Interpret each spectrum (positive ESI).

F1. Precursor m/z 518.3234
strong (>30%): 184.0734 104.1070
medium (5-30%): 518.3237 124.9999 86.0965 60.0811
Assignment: LPC 18:3, C26H48NO7P, [M+H]+; lysophosphatidylcholine by its class-specific fragments. Double-bond position and branching are not determined. Eluted at 286 s.
Peaks: 60.0811: C3H10N+; 86.0965: C5H12N+; 104.1070: C5H14NO+; 124.9999: C2H6O4P+; 184.0734: C5H15NO4P+; 518.3237: C26H49NO7P+ precursor

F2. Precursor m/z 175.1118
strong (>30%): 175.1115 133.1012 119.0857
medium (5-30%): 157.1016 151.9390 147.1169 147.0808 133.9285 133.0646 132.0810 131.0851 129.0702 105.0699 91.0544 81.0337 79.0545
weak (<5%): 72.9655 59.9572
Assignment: The ion is C12H15O+. Eluted at 259 s.
Peaks: 79.0545: C6H7+ loss of C6H8O; 81.0337: C5H5O+ loss of C7H10; 91.0544: C7H7+ loss of C5H8O; 105.0699: C8H9+ loss of C4H6O; 119.0857: C9H11+ loss of C3H4O; 129.0702: C10H9+ loss of C2H6O; 131.0851: C10H11+ loss of C2H4O; 133.0646: C9H9O+ loss of C3H6; 133.1012: C10H13+ loss of C2H2O; 147.0808: C10H11O+ loss of C2H4; 147.1169: C11H15+ loss of CO; 157.1016: C12H13+ loss of H2O; 175.1115: C12H15O+ precursor

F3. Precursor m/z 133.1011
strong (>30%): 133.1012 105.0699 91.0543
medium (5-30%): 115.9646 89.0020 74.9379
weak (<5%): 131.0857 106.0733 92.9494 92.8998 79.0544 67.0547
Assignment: The ion is C10H13+. Possibly formed in the source. Eluted at 297 s.
Peaks: 67.0547: C5H7+ loss of C5H6; 79.0544: C6H7+ loss of C4H6; 91.0543: C7H7+ loss of C3H6; 105.0699: C8H9+ loss of C2H4; 133.1012: C10H13+ precursor

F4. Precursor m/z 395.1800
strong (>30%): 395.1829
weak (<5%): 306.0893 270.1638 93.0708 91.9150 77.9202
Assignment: Not annotated. Eluted at 285 s.

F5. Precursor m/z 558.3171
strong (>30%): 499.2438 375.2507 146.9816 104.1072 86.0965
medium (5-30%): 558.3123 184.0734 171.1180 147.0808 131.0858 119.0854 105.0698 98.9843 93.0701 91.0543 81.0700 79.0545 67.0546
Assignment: Likely formula C26H50NO8P ([M+Na]+, ion C26H50NNaO8P+). Likely class: Glycerophospholipids. Eluted at 294 s.
Peaks: 67.0546: C5H7+; 79.0545: C6H7+; 81.0700: C6H9+; 86.0965: C5H12N+; 91.0543: C7H7+; 93.0701: C7H9+; 104.1072: C5H14NO+; 105.0698: C8H9+; 119.0854: C9H11+; 131.0858: C10H11+; 146.9816: C2H5NaO4P+; 147.0808: C10H11O+; 171.1180: C13H15+; 375.2507: C21H36NaO4+; 499.2438: C23H41NaO8P+ loss of C3H9N; 558.3123: C26H50NNaO8P+ precursor

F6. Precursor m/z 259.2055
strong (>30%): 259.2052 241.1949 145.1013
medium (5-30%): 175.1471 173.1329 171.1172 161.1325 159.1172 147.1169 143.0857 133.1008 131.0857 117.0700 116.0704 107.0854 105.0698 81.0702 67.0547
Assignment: The ion is C18H27O+. Likely class: Fatty Acyls. Eluted at 264 s.
Peaks: 67.0547: C5H7+; 81.0702: C6H9+; 105.0698: C8H9+; 107.0854: C8H11+; 117.0700: C9H9+; 131.0857: C10H11+; 133.1008: C10H13+; 143.0857: C11H11+; 145.1013: C11H13+; 147.1169: C11H15+; 159.1172: C12H15+; 161.1325: C12H17+ loss of C6H10O; 171.1172: C13H15+ loss of C5H12O; 173.1329: C13H17+ loss of C5H10O; 241.1949: C18H25+ loss of H2O; 259.2052: C18H27O+ precursor

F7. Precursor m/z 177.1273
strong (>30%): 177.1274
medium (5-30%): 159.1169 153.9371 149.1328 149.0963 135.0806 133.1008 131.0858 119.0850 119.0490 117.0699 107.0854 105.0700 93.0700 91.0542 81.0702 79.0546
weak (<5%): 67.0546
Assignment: The ion is C12H17O+. Eluted at 290 s.
Peaks: 67.0546: C5H7+; 79.0546: C6H7+ loss of C6H10O; 81.0702: C6H9+ loss of C6H8O; 91.0542: C7H7+ loss of C5H10O; 93.0700: C7H9+ loss of C5H8O; 105.0700: C8H9+ loss of C4H8O; 107.0854: C8H11+ loss of C4H6O; 117.0699: C9H9+ loss of C3H8O; 119.0490: C8H7O+ loss of C4H10; 119.0850: C9H11+ loss of C3H6O; 131.0858: C10H11+ loss of C2H6O; 133.1008: C10H13+ loss of C2H4O; 135.0806: C9H11O+ loss of C3H6; 149.0963: C10H13O+ loss of C2H4; 149.1328: C11H17+ loss of CO; 159.1169: C12H15+ loss of H2O; 177.1274: C12H17O+ precursor

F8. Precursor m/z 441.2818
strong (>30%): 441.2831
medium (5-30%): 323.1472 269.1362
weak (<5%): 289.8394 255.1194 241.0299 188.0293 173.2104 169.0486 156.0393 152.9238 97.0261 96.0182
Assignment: Unassigned. Eluted at 276 s.

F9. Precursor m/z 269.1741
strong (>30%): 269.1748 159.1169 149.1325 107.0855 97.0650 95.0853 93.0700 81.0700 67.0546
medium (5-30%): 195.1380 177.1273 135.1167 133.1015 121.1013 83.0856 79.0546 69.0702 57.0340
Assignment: The ion is C15H25O4+. Eluted at 280 s.
Peaks: 57.0340: C3H5O+; 67.0546: C5H7+; 69.0702: C5H9+; 79.0546: C6H7+; 81.0700: C6H9+; 83.0856: C6H11+; 93.0700: C7H9+; 95.0853: C7H11+; 97.0650: C6H9O+; 107.0855: C8H11+; 121.1013: C9H13+; 133.1015: C10H13+; 135.1167: C10H15+; 149.1325: C11H17+; 159.1169: C12H15+; 177.1273: C12H17O+ loss of C3H8O3; 195.1380: C12H19O2+ loss of C3H6O2; 269.1748: C15H25O4+ precursor

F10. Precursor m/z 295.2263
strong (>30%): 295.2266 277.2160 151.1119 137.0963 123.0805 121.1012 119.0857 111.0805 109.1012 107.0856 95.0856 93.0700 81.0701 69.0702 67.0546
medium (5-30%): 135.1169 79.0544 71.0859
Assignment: The ion is C18H31O3+. Eluted at 263 s.
Peaks: 67.0546: C5H7+; 69.0702: C5H9+; 71.0859: C5H11+; 79.0544: C6H7+; 81.0701: C6H9+; 93.0700: C7H9+; 95.0856: C7H11+; 107.0856: C8H11+; 109.1012: C8H13+; 111.0805: C7H11O+; 119.0857: C9H11+; 121.1012: C9H13+; 123.0805: C8H11O+; 135.1169: C10H15+; 137.0963: C9H13O+; 151.1119: C10H15O+; 277.2160: C18H29O2+ loss of H2O; 295.2266: C18H31O3+ precursor

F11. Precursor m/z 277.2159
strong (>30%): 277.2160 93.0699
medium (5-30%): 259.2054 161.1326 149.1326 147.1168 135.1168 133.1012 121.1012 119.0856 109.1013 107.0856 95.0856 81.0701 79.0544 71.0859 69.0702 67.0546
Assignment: The ion is C18H29O2+. Possibly an in-source product of F10. Eluted at 263 s.
Peaks: 67.0546: C5H7+; 69.0702: C5H9+; 71.0859: C5H11+; 79.0544: C6H7+; 81.0701: C6H9+; 93.0699: C7H9+; 95.0856: C7H11+; 107.0856: C8H11+; 109.1013: C8H13+; 119.0856: C9H11+; 121.1012: C9H13+; 133.1012: C10H13+; 135.1168: C10H15+; 147.1168: C11H15+; 149.1326: C11H17+; 161.1326: C12H17+; 259.2054: C18H27O+ loss of H2O; 277.2160: C18H29O2+ precursor

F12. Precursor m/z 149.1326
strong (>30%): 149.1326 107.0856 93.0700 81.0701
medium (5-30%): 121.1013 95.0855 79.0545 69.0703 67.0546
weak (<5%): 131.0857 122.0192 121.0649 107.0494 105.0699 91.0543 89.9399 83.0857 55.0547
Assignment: The ion is C11H17+. Eluted at 262 s.
Peaks: 55.0547: C4H7+ loss of C7H10; 67.0546: C5H7+ loss of C6H10; 69.0703: C5H9+ loss of C6H8; 79.0545: C6H7+ loss of C5H10; 81.0701: C6H9+ loss of C5H8; 83.0857: C6H11+ loss of C5H6; 91.0543: C7H7+ loss of C4H10; 93.0700: C7H9+ loss of C4H8; 95.0855: C7H11+ loss of C4H6; 105.0699: C8H9+ loss of C3H8; 107.0856: C8H11+ loss of C3H6; 121.1013: C9H13+ loss of C2H4; 149.1326: C11H17+ precursor

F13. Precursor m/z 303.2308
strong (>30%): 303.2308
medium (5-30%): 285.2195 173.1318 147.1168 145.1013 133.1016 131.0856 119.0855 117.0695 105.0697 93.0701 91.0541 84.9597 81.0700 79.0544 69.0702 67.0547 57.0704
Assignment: Formula only (level 4): ion C20H31O2+; adduct uncertain. Eluted at 291 s.
Peaks: 57.0704: C4H9+; 67.0547: C5H7+; 69.0702: C5H9+; 79.0544: C6H7+; 81.0700: C6H9+; 91.0541: C7H7+; 93.0701: C7H9+; 105.0697: C8H9+; 117.0695: C9H9+; 119.0855: C9H11+; 131.0856: C10H11+; 133.1016: C10H13+; 145.1013: C11H13+; 147.1168: C11H15+; 173.1318: C13H17+; 303.2308: C20H31O2+ precursor

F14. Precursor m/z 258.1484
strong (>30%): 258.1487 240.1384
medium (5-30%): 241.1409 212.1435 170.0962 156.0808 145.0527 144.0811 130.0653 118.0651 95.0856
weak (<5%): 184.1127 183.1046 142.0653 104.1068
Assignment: Likely formula C16H19NO2 ([M+H]+, ion C16H20NO2+). Eluted at 295 s.
Peaks: 95.0856: C7H11+; 104.1068: C5H14NO+; 118.0651: C8H8N+; 130.0653: C9H8N+; 142.0653: C10H8N+; 144.0811: C10H10N+; 156.0808: C11H10N+; 170.0962: C12H12N+ loss of C4H8O2; 212.1435: C15H18N+ loss of CH2O2; 240.1384: C16H18NO+ loss of H2O; 258.1487: C16H20NO2+ precursor

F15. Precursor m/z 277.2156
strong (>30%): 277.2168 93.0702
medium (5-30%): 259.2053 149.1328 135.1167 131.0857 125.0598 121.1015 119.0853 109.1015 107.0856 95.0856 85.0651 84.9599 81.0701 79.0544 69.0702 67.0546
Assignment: The ion is C18H29O2+. Eluted at 297 s.
Peaks: 67.0546: C5H7+; 69.0702: C5H9+; 79.0544: C6H7+; 81.0701: C6H9+; 85.0651: C5H9O+; 93.0702: C7H9+; 95.0856: C7H11+; 107.0856: C8H11+; 109.1015: C8H13+; 119.0853: C9H11+; 121.1015: C9H13+; 125.0598: C7H9O2+; 131.0857: C10H11+; 135.1167: C10H15+; 149.1328: C11H17+; 259.2053: C18H27O+ loss of H2O; 277.2168: C18H29O2+ precursor

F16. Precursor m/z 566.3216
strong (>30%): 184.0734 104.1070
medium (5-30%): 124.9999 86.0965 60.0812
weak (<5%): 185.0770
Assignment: The ion is C28H50NNaO7P+. Likely class: Glycerophospholipids. Eluted at 299 s.
Peaks: 60.0812: C3H10N+; 86.0965: C5H12N+; 104.1070: C5H14NO+

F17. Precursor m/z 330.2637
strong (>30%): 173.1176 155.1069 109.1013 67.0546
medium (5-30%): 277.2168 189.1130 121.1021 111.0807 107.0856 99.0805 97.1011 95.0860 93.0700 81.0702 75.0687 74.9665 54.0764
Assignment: Likely formula C18H32O4 ([M+NH4]+, ion C18H36NO4+). Eluted at 265 s.
Peaks: 67.0546: C5H7+; 81.0702: C6H9+; 93.0700: C7H9+; 95.0860: C7H11+; 97.1011: C7H13+; 99.0805: C6H11O+; 107.0856: C8H11+; 109.1013: C8H13+; 111.0807: C7H11O+; 121.1021: C9H13+; 155.1069: C9H15O2+; 173.1176: C9H17O3+; 189.1130: C9H17O4+; 277.2168: C18H29O2+ loss of 2 H2O + NH3

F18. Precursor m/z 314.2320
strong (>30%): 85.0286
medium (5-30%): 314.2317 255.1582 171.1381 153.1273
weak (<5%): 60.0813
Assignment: CAR 10:1, C17H31NO4, [M+H]+; acylcarnitine by its class-specific fragments. Eluted at 271 s.
Peaks: 85.0286: C4H5O2+; 153.1273: C10H17O+; 171.1381: C10H19O2+; 255.1582: C14H23O4+ loss of C3H9N; 314.2317: C17H32NO4+ precursor

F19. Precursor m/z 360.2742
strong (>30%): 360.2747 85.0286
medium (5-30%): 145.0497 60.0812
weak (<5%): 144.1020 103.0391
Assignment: Fragments are those of a acylcarnitine. Mass fits CAR 12:0;O, C19H37NO5, as [M+H]+. Eluted at 279 s.
Peaks: 60.0812: C3H10N+; 85.0286: C4H5O2+; 145.0497: C6H9O4+; 360.2747: C19H38NO5+ precursor

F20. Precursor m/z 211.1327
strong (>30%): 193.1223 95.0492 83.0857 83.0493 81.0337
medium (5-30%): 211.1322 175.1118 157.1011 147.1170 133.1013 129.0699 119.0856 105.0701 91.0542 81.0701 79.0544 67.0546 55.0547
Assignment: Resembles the [M+H-H2O]+ spectrum of Dodecanedioic acid (O=C(O)CCCCCCCCCCC(=O)O, m/z 213.1485); the precursor differs by -H2. That gives C12H19O3+. The formula is firmer than the structure. Eluted at 278 s.
Peaks: 55.0547: C4H7+; 67.0546: C5H7+; 79.0544: C6H7+; 81.0337: C5H5O+; 81.0701: C6H9+; 83.0493: C5H7O+; 83.0857: C6H11+; 91.0542: C7H7+; 95.0492: C6H7O+; 105.0701: C8H9+; 119.0856: C9H11+ loss of C3H8O3; 129.0699: C10H9+ loss of C2H10O3; 133.1013: C10H13+ loss of C2H6O3; 147.1170: C11H15+ loss of CH2O2 + H2O; 157.1011: C12H13+ loss of 3 H2O; 211.1322: C12H19O3+ precursor

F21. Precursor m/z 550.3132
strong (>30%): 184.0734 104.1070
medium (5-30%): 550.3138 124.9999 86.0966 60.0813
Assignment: The ion is C26H49NO9P+. Likely class: Glycerophospholipids. Eluted at 277 s.
Peaks: 60.0813: C3H10N+; 86.0966: C5H12N+; 104.1070: C5H14NO+; 124.9999: C2H6O4P+; 184.0734: C5H15NO4P+; 550.3138: C26H49NO9P+ precursor

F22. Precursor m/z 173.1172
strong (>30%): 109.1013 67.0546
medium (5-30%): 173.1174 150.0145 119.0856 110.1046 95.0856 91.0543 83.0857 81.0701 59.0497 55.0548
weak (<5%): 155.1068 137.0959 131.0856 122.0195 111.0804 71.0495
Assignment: The ion is C9H17O3+. Eluted at 264 s.
Peaks: 55.0548: C4H7+; 59.0497: C3H7O+; 67.0546: C5H7+; 81.0701: C6H9+ loss of C3H8O3; 83.0857: C6H11+ loss of C3H6O3; 91.0543: C7H7+ loss of C2H10O3; 95.0856: C7H11+ loss of C2H6O3; 109.1013: C8H13+ loss of CH2O2 + H2O; 111.0804: C7H11O+ loss of C2H6O2; 119.0856: C9H11+ loss of 3 H2O; 173.1174: C9H17O3+ precursor

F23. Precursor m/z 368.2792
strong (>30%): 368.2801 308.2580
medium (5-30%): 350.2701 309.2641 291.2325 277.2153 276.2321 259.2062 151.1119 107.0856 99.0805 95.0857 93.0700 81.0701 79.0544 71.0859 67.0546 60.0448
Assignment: The ion is C21H38NO4+. Eluted at 288 s.
Peaks: 60.0448: C2H6NO+; 67.0546: C5H7+; 71.0859: C5H11+; 79.0544: C6H7+; 81.0701: C6H9+; 93.0700: C7H9+; 95.0857: C7H11+; 99.0805: C6H11O+; 107.0856: C8H11+; 151.1119: C10H15O+; 259.2062: C18H27O+; 276.2321: C18H30NO+ loss of C3H8O3; 277.2153: C18H29O2+ loss of C3H9NO2; 291.2325: C19H31O2+ loss of C2H7NO2; 308.2580: C19H34NO2+ loss of C2H4O2; 350.2701: C21H36NO3+ loss of H2O; 368.2801: C21H38NO4+ precursor

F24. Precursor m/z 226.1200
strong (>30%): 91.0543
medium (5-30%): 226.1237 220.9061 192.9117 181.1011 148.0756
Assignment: The ion is C15H16NO+. Eluted at 303 s.
Peaks: 91.0543: C7H7+; 148.0756: C9H10NO+ loss of C6H6; 181.1011: C14H13+ loss of CH3NO; 226.1237: C15H16NO+ precursor

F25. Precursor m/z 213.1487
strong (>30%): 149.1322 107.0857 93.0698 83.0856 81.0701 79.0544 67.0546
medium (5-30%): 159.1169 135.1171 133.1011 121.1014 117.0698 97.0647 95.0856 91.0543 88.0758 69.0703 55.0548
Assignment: The ion is C12H21O3+. Eluted at 263 s.
Peaks: 55.0548: C4H7+; 67.0546: C5H7+; 69.0703: C5H9+; 79.0544: C6H7+; 81.0701: C6H9+; 83.0856: C6H11+; 91.0543: C7H7+; 93.0698: C7H9+; 95.0856: C7H11+; 97.0647: C6H9O+; 107.0857: C8H11+; 117.0698: C9H9+ loss of C3H12O3; 121.1014: C9H13+ loss of C3H8O3; 133.1011: C10H13+ loss of C2H8O3; 135.1171: C10H15+ loss of C2H6O3; 149.1322: C11H17+ loss of CH2O2 + H2O; 159.1169: C12H15+ loss of 3 H2O

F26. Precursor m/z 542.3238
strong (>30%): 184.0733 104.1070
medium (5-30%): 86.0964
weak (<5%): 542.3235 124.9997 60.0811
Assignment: Fragments are those of a lysophosphatidylcholine. Mass fits LPC 20:5, C28H48NO7P, as [M+H]+. The chain is known only by its carbons and double bonds. Eluted at 301 s.
Peaks: 60.0811: C3H10N+; 86.0964: C5H12N+; 104.1070: C5H14NO+; 184.0733: C5H15NO4P+; 542.3235: C28H49NO7P+ precursor

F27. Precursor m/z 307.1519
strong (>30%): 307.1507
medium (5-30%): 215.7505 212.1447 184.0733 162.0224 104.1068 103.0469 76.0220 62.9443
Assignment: Not annotated. Eluted at 258 s.

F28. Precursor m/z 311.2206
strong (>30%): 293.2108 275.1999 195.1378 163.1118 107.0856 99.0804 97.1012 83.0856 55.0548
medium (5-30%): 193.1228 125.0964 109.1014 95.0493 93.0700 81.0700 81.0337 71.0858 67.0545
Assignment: The ion is C18H31O4+. Eluted at 279 s.
Peaks: 55.0548: C4H7+; 67.0545: C5H7+; 71.0858: C5H11+; 81.0337: C5H5O+; 81.0700: C6H9+; 83.0856: C6H11+; 93.0700: C7H9+; 95.0493: C6H7O+; 97.1012: C7H13+; 99.0804: C6H11O+; 107.0856: C8H11+; 109.1014: C8H13+; 125.0964: C8H13O+; 163.1118: C11H15O+; 193.1228: C12H17O2+; 195.1378: C12H19O2+; 275.1999: C18H27O2+ loss of 2 H2O; 293.2108: C18H29O3+ loss of H2O

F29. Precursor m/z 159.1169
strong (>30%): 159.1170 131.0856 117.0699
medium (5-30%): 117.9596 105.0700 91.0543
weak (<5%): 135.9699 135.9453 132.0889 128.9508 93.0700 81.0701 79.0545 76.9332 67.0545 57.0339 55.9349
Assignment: The ion is C12H15+. Eluted at 263 s.
Peaks: 67.0545: C5H7+ loss of C7H8; 79.0545: C6H7+ loss of C6H8; 81.0701: C6H9+ loss of C6H6; 91.0543: C7H7+ loss of C5H8; 93.0700: C7H9+ loss of C5H6; 105.0700: C8H9+ loss of C4H6; 117.0699: C9H9+ loss of C3H6; 131.0856: C10H11+ loss of C2H4; 159.1170: C12H15+ precursor

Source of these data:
Organism: Mus musculus
Acquired on: Q Exactive
Preparation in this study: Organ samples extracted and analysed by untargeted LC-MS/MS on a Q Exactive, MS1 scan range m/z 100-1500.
This injection: sex: female
Data set: ABX 3D Mouse Plates 22-28
